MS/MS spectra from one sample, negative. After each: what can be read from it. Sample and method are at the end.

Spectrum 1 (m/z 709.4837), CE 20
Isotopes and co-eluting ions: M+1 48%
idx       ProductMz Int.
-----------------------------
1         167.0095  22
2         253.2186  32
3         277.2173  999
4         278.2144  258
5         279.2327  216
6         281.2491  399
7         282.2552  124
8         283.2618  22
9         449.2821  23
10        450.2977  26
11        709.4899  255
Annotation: Fragment formulas: 281.2491 C18H33O2-, 279.2327 C18H31O2-. Ion C40H70O8P-, likely [M-H]- of C40H71O8P; structure open. Class: Glycerophospholipids. Elutes at 234 s.
Candidates for C40H71O8P [M-H]-, with the chance of each: CCC=CCC=CCC=CCCCCCCCC(=O)OC(COC(=O)CCCCCCCC=CCCCCCCCC)COP(=O)(O)OC, p=0.48; none of these, p=0.52

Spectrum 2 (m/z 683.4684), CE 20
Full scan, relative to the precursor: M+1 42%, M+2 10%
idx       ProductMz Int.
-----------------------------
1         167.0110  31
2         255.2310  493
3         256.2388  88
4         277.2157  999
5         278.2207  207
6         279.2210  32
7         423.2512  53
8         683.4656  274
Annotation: Assigned ions: 255.2310 C16H31O2-, 167.0110 C4H8O5P-. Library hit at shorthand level: *OCC(COP(=O)(O)OC)O* with * = 2 chains, 34:3 in total | C38H69O8P | [M-H]-. Sum composition; the individual chains are not resolved. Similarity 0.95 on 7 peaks. Elutes at 231 s.

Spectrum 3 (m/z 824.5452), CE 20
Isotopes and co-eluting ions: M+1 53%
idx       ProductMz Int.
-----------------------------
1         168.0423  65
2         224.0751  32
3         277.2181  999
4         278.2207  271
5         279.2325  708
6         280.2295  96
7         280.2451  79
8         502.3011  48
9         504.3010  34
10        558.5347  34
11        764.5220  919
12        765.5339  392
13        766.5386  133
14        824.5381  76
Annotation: phosphatidylcholine; PC 18:2_18:3; C44H78NO8P; [M+HCOO]-. Elutes at 229 s.

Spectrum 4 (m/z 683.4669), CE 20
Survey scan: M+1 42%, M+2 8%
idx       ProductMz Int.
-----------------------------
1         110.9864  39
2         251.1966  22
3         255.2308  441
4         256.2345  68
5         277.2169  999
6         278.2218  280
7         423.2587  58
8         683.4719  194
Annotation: Diagnostic: 255.2308 fatty acyl carboxylate 16:0. [M-H]- of *OCC(COP(=O)(O)OC)O* with * = 2 chains, 34:3 in total, C38H69O8P; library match, given at the level the spectrum supports. Only the total of carbons and double bonds is known. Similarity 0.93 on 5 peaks. Elutes at 233 s.

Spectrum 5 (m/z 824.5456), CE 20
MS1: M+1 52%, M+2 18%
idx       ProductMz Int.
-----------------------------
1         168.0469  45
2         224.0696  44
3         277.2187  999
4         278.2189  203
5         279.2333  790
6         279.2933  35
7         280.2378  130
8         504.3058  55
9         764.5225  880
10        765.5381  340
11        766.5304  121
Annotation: PC 18:2_18:3, C44H78NO8P, [M+HCOO]-; phosphatidylcholine by its class-specific fragments. Elutes at 227 s.

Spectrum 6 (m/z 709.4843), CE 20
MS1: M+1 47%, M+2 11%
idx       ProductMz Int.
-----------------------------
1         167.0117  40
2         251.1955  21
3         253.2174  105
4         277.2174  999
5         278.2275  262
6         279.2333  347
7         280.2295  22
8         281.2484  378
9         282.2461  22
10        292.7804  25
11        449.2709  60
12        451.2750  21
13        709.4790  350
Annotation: Assigned ions: 281.2484 C18H33O2-, 279.2333 C18H31O2-, 253.2174 C16H29O2-. Ion C40H70O8P-, likely [M-H]- of C40H71O8P; structure open. Class: Glycerophospholipids. Elutes at 235 s.
Candidates for C40H71O8P [M-H]-, with the chance of each: CCC=CCC=CCC=CCCCCCCCC(=O)OC(COC(=O)CCCCCCCC=CCCCCCCCC)COP(=O)(O)OC, p=0.48; none of these, p=0.52

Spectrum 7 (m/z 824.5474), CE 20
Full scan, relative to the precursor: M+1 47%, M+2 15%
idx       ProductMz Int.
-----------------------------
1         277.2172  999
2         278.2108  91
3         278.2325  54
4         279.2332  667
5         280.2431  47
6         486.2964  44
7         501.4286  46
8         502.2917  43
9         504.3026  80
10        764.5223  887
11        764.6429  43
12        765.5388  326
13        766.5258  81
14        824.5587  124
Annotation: PC 18:2_18:3, C44H78NO8P, [M+HCOO]-; phosphatidylcholine by its class-specific fragments. Elutes at 232 s.

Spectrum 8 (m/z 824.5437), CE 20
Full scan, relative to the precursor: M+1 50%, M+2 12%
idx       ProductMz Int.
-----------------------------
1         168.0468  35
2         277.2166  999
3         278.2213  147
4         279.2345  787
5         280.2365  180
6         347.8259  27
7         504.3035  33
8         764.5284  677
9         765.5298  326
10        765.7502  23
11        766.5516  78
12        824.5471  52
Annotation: Level 3: PC 18:2_18:3 | C44H78NO8P | [M+HCOO]-. Elutes at 226 s.

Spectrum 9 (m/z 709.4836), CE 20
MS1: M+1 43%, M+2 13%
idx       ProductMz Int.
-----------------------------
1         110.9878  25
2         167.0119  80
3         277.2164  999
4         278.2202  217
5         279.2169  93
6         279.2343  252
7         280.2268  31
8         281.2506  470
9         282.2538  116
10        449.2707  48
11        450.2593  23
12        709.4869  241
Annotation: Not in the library, but it fragments like PE 36:4 offset by -29.0265 = -CH3N. Formula C40H71O8P, [M-H]-. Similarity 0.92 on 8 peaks. Elutes at 232 s.

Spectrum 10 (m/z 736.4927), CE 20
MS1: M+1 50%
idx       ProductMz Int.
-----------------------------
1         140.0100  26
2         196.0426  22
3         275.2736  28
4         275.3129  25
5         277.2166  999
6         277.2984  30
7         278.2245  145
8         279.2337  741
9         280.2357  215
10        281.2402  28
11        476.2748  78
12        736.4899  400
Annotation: Main product ions: 476.2748 C23H43NO7P-, 279.2337 C18H31O2-. Ion C41H71NO8P-, likely [M-H]- of C41H72NO8P; structure open. Class: Glycerophospholipids. Elutes at 231 s.

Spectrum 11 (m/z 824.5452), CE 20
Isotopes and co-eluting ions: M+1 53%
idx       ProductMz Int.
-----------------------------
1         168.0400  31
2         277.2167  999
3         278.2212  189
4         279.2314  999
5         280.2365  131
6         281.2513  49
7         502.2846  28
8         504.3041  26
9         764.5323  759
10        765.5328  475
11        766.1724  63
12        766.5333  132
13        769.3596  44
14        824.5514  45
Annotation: PC 18:2_18:3, C44H78NO8P, [M+HCOO]-; phosphatidylcholine by its class-specific fragments. Elutes at 230 s.

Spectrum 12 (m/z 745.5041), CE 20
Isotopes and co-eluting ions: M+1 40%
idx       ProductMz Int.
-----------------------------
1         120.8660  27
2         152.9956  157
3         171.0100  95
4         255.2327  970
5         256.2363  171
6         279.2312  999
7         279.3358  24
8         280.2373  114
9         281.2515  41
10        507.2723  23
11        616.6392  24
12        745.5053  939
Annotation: Fragments: 279.2312 C18H31O2-, 255.2327 C16H31O2-. Head-group and chain ions give phosphatidylglycerol (or its isomer BMP): PG 16:0_18:2, C40H75O10P, [M-H]-. Chain lengths come from the fragments; sn-positions and double-bond positions are open. Elutes at 230 s.

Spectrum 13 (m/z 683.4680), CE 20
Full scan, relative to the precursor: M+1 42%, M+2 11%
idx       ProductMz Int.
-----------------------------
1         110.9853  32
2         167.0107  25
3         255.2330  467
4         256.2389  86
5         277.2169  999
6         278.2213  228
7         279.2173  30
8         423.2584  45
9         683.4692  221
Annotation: Marker ions: 255.2330 fatty acyl carboxylate 16:0. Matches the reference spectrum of *OCC(COP(=O)(O)OC)O* with * = 2 chains, 34:3 in total: C38H69O8P, ion [M-H]-. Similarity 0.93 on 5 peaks. Elutes at 228 s.

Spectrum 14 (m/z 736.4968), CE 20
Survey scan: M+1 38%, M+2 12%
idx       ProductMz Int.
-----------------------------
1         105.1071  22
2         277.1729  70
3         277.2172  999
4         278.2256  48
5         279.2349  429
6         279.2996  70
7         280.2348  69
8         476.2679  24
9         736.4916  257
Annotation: [M-H]- of PE 18:2_18:3, C41H72NO8P (rule-based lipid annotation). Elutes at 233 s.

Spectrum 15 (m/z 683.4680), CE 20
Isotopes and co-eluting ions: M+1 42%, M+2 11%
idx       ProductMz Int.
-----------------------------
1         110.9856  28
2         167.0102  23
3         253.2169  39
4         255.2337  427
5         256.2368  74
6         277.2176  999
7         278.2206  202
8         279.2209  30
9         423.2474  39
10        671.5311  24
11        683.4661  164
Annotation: [M-H]- of *OCC(COP(=O)(O)OC)O* with * = 2 chains, 34:3 in total, C38H69O8P; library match, given at the level the spectrum supports. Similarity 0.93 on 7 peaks. Elutes at 228 s.

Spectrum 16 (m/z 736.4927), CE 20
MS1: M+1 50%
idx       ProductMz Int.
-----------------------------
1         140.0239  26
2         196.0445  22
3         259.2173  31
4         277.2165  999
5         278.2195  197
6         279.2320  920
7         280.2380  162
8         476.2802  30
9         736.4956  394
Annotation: Ion C41H71NO8P-, likely [M-H]- of C41H72NO8P; structure open. Class: Glycerophospholipids. Elutes at 232 s.

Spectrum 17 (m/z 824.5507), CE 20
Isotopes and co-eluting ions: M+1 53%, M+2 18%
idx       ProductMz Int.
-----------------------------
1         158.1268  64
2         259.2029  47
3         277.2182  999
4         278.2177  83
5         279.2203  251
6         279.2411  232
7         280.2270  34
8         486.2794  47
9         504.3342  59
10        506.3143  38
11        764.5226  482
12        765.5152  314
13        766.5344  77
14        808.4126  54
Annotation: Main product ions: 766.5344 C43H77NO8P-, 765.5152 C43H74O9P-, 764.5226 C43H75NO8P-. Ion C45H79NO10P-, likely [M+HCOO]- of C44H78NO8P; structure open. Class: Glycerophospholipids. Elutes at 234 s.

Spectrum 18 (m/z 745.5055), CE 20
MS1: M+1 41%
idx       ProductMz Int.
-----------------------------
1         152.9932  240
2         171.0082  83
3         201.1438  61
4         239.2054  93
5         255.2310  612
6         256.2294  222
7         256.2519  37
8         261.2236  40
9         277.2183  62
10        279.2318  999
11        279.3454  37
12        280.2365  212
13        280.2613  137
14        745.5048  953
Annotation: Ion C40H74O10P-, likely [M-H]- of C40H75O10P; structure open. Class: Glycerophospholipids. Elutes at 233 s.

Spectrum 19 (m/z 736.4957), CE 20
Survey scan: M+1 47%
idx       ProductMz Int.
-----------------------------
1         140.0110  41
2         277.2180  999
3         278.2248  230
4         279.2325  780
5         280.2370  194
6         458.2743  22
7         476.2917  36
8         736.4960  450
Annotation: Main product ions: 279.2325 C18H31O2-, 140.0110 C2H7NO4P-. PE 18:2_18:3, C41H72NO8P, [M-H]-; phosphatidylethanolamine by its class-specific fragments. Elutes at 230 s.

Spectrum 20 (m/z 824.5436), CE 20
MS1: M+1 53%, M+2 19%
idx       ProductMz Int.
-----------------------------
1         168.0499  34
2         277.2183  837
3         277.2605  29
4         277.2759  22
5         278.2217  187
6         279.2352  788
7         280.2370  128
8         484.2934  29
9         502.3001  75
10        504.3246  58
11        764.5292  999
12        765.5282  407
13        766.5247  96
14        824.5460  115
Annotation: Head-group and chain ions give phosphatidylcholine: PC 18:2_18:3, C44H78NO8P, [M+HCOO]-. Elutes at 228 s.

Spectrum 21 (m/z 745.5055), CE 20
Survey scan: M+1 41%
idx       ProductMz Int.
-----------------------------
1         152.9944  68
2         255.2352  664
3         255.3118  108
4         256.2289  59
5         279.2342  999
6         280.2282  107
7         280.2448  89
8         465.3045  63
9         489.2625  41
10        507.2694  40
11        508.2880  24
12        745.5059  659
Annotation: [M-H]- of PG 16:0_18:2, C40H75O10P (rule-based lipid annotation). Elutes at 232 s.

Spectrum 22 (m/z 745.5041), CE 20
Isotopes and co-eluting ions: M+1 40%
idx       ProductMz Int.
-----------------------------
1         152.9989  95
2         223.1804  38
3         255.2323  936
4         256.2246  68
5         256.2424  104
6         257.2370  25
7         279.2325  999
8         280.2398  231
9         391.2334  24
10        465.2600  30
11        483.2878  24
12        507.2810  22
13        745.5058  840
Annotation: Ion C40H74O10P-, likely [M-H]- of C40H75O10P; structure open. Class: Glycerophospholipids. Elutes at 230 s.

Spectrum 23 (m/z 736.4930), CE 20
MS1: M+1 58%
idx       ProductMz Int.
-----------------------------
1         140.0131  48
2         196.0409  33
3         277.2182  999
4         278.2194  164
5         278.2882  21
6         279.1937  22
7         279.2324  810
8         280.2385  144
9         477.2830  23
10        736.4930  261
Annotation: Level 3: PE 18:2_18:3 | C41H72NO8P | [M-H]-. Chain lengths come from the fragments; sn-positions and double-bond positions are open. Elutes at 229 s.

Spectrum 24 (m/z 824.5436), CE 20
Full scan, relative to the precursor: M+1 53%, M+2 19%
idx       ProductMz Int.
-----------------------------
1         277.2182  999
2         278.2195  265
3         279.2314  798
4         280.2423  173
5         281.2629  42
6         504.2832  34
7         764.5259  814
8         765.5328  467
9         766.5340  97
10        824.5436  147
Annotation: Lipid: PC 18:2_18:3 (C44H78NO8P, [M+HCOO]-). Elutes at 228 s.

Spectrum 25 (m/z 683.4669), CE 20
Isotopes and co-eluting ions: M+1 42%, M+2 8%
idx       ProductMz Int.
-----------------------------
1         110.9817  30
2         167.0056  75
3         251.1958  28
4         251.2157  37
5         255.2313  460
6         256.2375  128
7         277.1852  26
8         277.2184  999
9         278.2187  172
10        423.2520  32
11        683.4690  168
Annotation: C38H69O8P, seen as [M-H]-: *OCC(COP(=O)(O)OC)O* with * = 2 chains, 34:3 in total. Only the total of carbons and double bonds is known. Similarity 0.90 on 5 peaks. Elutes at 234 s.

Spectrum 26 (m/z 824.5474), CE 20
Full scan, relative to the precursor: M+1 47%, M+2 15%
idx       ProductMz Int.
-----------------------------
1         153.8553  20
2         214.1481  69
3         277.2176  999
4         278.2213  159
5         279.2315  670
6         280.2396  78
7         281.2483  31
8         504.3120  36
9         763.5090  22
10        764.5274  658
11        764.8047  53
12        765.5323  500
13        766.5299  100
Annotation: [M+HCOO]- of PC 18:2_18:3, C44H78NO8P (rule-based lipid annotation). Elutes at 232 s.

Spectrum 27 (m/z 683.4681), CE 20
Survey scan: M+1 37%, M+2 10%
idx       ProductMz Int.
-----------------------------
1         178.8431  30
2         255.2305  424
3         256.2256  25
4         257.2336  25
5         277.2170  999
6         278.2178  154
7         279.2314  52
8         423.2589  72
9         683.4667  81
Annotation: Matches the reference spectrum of *OCC(COP(=O)(O)OC)O* with * = 2 chains, 34:3 in total: C38H69O8P, ion [M-H]-. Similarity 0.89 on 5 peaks. Elutes at 235 s.

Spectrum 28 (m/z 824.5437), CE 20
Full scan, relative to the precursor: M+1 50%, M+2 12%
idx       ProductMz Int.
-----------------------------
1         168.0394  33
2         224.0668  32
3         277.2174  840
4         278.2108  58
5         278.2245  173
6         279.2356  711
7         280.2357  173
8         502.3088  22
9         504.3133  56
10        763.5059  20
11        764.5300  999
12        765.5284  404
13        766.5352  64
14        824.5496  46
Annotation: Fragments are those of a phosphatidylcholine. Mass fits PC 18:2_18:3, C44H78NO8P, as [M+HCOO]-. Elutes at 226 s.

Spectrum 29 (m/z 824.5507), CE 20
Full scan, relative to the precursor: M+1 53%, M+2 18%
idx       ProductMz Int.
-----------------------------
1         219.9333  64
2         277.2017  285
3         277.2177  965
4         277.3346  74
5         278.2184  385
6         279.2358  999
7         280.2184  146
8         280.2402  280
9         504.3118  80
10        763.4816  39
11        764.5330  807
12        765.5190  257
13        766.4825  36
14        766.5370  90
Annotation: phosphatidylcholine; PC 18:2_18:3; C44H78NO8P; [M+HCOO]-. Elutes at 233 s.

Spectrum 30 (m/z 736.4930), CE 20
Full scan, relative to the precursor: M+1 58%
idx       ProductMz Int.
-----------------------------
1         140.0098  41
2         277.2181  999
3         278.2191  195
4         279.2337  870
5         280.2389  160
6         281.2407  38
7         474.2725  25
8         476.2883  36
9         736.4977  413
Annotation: Ion C41H71NO8P-, likely [M-H]- of C41H72NO8P; structure open. Class: Glycerophospholipids. Elutes at 228 s.

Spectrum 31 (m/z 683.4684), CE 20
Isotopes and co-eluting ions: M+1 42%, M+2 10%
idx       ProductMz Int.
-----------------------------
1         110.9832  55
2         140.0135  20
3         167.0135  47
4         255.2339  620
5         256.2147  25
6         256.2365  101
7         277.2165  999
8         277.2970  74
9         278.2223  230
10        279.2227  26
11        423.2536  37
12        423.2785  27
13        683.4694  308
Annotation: C38H69O8P, seen as [M-H]-: *OCC(COP(=O)(O)OC)O* with * = 2 chains, 34:3 in total. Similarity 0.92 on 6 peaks. Elutes at 232 s.

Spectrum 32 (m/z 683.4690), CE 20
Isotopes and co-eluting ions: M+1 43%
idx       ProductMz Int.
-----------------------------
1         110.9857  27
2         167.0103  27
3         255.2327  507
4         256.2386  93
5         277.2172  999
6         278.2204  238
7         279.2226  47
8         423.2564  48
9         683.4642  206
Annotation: Marker ions: 255.2327 fatty acyl carboxylate 16:0. *OCC(COP(=O)(O)OC)O* with * = 2 chains, 34:3 in total, C38H69O8P, [M-H]- (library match). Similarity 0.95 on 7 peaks. Elutes at 229 s.

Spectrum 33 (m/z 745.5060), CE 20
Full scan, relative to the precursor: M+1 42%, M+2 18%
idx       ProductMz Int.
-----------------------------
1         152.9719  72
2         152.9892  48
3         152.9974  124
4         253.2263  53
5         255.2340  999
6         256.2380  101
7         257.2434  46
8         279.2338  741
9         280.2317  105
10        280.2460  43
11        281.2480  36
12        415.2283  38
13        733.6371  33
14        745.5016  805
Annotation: Peaks explained: 279.2338 C18H31O2-, 255.2340 C16H31O2-, 152.9974 C3H6O5P-. PG 16:0_18:2, C40H75O10P, [M-H]-; phosphatidylglycerol (or its isomer BMP) by its class-specific fragments. Elutes at 229 s.

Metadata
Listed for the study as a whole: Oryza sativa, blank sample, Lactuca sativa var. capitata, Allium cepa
Acquired on: Waters Xevo G2 Q-Tof
Sample: organism: Eutrema japonicum; tissue: rhizome
Title: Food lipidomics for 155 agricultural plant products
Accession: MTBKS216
